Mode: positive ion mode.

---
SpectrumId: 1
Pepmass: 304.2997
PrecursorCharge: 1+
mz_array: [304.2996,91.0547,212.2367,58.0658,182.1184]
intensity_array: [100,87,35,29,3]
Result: [M]+ of C21H38N: Benzododecinium, CCCCCCCCCCCC[N+](C)(C)Cc1ccccc1, or an isomer much like it. It comes off at 5.0 min.
Ranked candidates for C21H38N [M]+: Benzododecinium, CCCCCCCCCCCC[N+](C)(C)Cc1ccccc1 (97%); not listed (3%)
Fragment ions: 58.0658 C3H8N+; 91.0547 C7H7+; 304.2996 C21H38N+ precursor

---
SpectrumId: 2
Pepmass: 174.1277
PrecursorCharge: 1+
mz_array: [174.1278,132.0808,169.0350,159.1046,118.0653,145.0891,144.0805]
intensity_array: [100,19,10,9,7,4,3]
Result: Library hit: 2,2,4-Trimethyl-1,2-dihydroquinoline; C12H15N; [M+H]+; CC1=CC(C)(C)Nc2ccccc21. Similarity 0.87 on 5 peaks. It comes off at 5.8 min.
Fragment ions: 118.0653 C8H8N+ (loss of C4H8); 132.0808 C9H10N+ (loss of C3H6); 144.0805 C10H10N+ (loss of C2H6); 145.0891 C10H11N+•; 159.1046 C11H13N+•; 174.1278 C12H16N+ precursor

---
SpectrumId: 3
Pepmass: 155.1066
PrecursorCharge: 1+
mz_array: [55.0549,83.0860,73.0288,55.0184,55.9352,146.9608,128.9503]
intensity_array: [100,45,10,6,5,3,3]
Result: Composition C9H15O2+; not identified further. It comes off at 5.0 min.
Fragment ions: 55.0184 C3H3O+ (loss of C6H12O); 55.0549 C4H7+ (loss of C5H8O2); 73.0288 C3H5O2+ (loss of C6H10); 83.0860 C6H11+ (loss of C3H4O2)

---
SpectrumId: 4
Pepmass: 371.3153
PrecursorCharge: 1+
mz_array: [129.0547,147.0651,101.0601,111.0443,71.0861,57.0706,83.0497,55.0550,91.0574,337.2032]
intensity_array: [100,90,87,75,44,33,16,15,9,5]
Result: Level 2: Di(2-ethylhexyl) adipate | C22H42O4 | [M+H]+ | CCCCC(CC)COC(=O)CCCCC(=O)OCC(CC)CCCC. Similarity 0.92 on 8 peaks. It comes off at 6.5 min.
Fragment ions: 55.0550 C4H7+; 57.0706 C4H9+ (*CCCC); 71.0861 C5H11+; 83.0497 C5H7O+; 101.0601 C5H9O2+; 111.0443 C6H7O2+; 129.0547 C6H9O3+; 147.0651 C6H11O4+

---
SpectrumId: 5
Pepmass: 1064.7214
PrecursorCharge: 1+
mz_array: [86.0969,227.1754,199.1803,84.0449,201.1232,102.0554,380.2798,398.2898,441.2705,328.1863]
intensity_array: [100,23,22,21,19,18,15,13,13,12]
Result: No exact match. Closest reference: Surfactin B, CC(C)CCCCCCCCC1CC(=O)NC(CCC(=O)O)C(=O)NC(CC(C)C)C(=O)NC(CC(C)C)C(=O)NC(C(C)C)C(=O)NC(CC(=O)O)C(=O)NC(CC(C)C)C(=O)NC(CC(C)C)C(=O)O1 ([M+H]+ 1022.6748), shifted by +42.0470 (+C3H6). Likely C55H97N7O13, observed as [M+H]+. Most simply C3H6 more (longer chain), position undetermined. It comes off at 6.4 min.
Fragment ions: 84.0449 C4H6NO+; 86.0969 C5H12N+; 102.0554 C4H8NO2+; 199.1803 C11H23N2O+; 201.1232 C9H17N2O3+; 227.1754 C12H23N2O2+; 380.2798 C22H38NO4+

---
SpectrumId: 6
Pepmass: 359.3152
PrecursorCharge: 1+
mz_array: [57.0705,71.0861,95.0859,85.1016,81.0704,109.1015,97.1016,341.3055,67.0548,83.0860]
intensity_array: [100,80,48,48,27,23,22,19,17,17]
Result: Lipid MG 18:0 (C21H42O4, [M+H]+), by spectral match. It comes off at 6.3 min.
Fragment ions: 57.0705 C4H9+; 67.0548 C5H7+; 71.0861 C5H11+; 81.0704 C6H9+; 83.0860 C6H11+; 85.1016 C6H13+; 95.0859 C7H11+; 97.1016 C7H13+; 109.1015 C8H13+; 341.3055 C21H41O3+ (loss of H2O)

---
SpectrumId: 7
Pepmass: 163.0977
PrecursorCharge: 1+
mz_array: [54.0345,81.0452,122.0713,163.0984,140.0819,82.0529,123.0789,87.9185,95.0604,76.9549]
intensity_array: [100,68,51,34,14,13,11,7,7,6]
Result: Composition C8H11N4+; not identified further. It comes off at 6.5 min.
Fragment ions: 54.0345 C3H4N+ (loss of C5H7N3); 81.0452 C4H5N2+ (loss of C4H6N2); 95.0604 C5H7N2+ (loss of C3H4N2); 122.0713 C6H8N3+ (loss of C2H3N); 123.0789 C6H9N3+•; 163.0984 C8H11N4+ precursor

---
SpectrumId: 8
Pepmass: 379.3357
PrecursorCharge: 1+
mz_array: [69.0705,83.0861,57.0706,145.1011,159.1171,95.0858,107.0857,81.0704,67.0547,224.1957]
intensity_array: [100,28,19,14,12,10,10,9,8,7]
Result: Composition C28H43+; not identified further. Class: Steroids and steroid derivatives. It comes off at 7.1 min.
Ranked candidates: Ergosterol, CC(C)C(C)C=CC(C)C1CCC2C3=CC=C4CC(O)CCC4(C)C3CCC21C as [M+H-H2O]+ (26%); CC(C)C(C)C=CC(C)C1CCC2C3C(O)C=C4CC(O)CCC4(C)C3CCC12C as [M+H-2H2O]+ (8%); CC1=C(C=CC2=CCCC3(C)C2CCC3C(C)C=CC(C)C(C)C)CC(O)CC1 as [M+H-H2O]+ (4%); ergosta-7,22-diene-3beta,6beta-diol, CC(C)C(C)C=CC(C)C1CCC2C3=CC(O)C4CC(O)CCC4(C)C3CCC21C as [M+H-2H2O]+ (3%); not listed (59%)
Fragment ions: 57.0706 C4H9+; 67.0547 C5H7+; 69.0705 C5H9+; 81.0704 C6H9+; 83.0861 C6H11+; 95.0858 C7H11+; 107.0857 C8H11+; 145.1011 C11H13+; 159.1171 C12H15+

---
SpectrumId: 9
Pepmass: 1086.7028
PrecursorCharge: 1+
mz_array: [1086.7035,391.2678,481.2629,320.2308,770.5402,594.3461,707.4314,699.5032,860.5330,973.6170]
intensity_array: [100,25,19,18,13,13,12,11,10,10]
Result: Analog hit: Surfactin B | CC(C)CCCCCCCCC1CC(=O)NC(CCC(=O)O)C(=O)NC(CC(C)C)C(=O)NC(CC(C)C)C(=O)NC(C(C)C)C(=O)NC(CC(=O)O)C(=O)NC(CC(C)C)C(=O)NC(CC(C)C)C(=O)O1 | [M+Na]+ | delta +42.0470 | +C3H6. So [M+Na]+ of C55H97N7O13. Probably C3H6 more (longer chain); the site is not known. It comes off at 6.4 min.

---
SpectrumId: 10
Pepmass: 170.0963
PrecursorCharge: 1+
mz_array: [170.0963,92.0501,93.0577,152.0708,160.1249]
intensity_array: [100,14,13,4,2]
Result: Composition C12H12N+; not identified further. It comes off at 6.5 min.
Fragment ions: 92.0501 C6H6N+ (loss of C6H6); 93.0577 C6H7N+•; 170.0963 C12H12N+ precursor

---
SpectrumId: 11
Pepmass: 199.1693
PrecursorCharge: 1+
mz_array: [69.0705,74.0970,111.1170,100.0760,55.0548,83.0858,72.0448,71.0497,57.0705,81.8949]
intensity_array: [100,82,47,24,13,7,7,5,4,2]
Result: Likely formula C12H22O2 ([M+H]+, ion C12H23O2+). It comes off at 6.0 min.
Fragment ions: 55.0548 C4H7+ (loss of C8H16O2); 69.0705 C5H9+ (loss of C7H14O2); 71.0497 C4H7O+ (loss of C8H16O); 83.0858 C6H11+ (loss of C6H12O2); 111.1170 C8H15+ (loss of C4H8O2)

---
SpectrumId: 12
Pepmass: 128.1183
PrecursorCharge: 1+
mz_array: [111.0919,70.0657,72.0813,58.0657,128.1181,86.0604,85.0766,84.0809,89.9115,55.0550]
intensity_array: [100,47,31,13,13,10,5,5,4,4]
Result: Likely formula C6H13N3 ([M+H]+, ion C6H14N3+). It comes off at 8.1 min.
Fragment ions: 55.0550 C4H7+ (loss of C2H7N3); 58.0657 C3H8N+ (loss of C3H6N2); 70.0657 C4H8N+ (loss of C2H6N2); 72.0813 C4H10N+ (loss of C2H4N2); 84.0809 C5H10N+ (loss of CH4N2); 85.0766 C4H9N2+ (loss of C2H5N); 111.0919 C6H11N2+ (loss of NH3); 128.1181 C6H14N3+ precursor

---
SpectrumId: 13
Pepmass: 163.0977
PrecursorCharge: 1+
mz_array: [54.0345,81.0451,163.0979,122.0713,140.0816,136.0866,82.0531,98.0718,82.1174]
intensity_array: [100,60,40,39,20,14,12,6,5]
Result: Composition C8H11N4+; not identified further. It comes off at 7.8 min.
Fragment ions: 54.0345 C3H4N+ (loss of C5H7N3); 81.0451 C4H5N2+ (loss of C4H6N2); 98.0718 C4H8N3+ (loss of C4H3N); 122.0713 C6H8N3+ (loss of C2H3N); 136.0866 C7H10N3+ (loss of HCN); 163.0979 C8H11N4+ precursor

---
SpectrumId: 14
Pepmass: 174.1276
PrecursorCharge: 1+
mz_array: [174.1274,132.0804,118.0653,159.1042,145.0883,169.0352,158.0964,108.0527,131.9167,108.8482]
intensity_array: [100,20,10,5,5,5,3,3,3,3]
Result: Likely formula C12H15N ([M+H]+, ion C12H16N+). It comes off at 6.2 min.
Fragment ions: 118.0653 C8H8N+ (loss of C4H8); 132.0804 C9H10N+ (loss of C3H6); 145.0883 C10H11N+•; 158.0964 C11H12N+ (loss of CH4); 159.1042 C11H13N+•; 174.1274 C12H16N+ precursor

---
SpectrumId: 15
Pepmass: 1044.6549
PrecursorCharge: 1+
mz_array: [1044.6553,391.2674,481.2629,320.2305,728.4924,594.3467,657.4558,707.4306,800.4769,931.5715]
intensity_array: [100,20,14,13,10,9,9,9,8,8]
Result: Putatively Surfactin B (C52H91N7O13, [M+Na]+): CC(C)CCCCCCCCC1CC(=O)NC(CCC(=O)O)C(=O)NC(CC(C)C)C(=O)NC(CC(C)C)C(=O)NC(C(C)C)C(=O)NC(CC(=O)O)C(=O)NC(CC(C)C)C(=O)NC(CC(C)C)C(=O)O1 The spectrum does not place double bonds or branches. It comes off at 6.2 min.
Fragment ions: 931.5715 C46H80N6NaO12+ (loss of C6H11NO); 1044.6553 C52H91N7NaO13+ precursor

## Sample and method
Organisms in the study include: Botrytis cinerea, Bacillus subtilis
MS platform: Q Exactive HF
Method: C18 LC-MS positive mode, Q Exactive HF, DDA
Project: Botrytis-Bacillus - Interaction
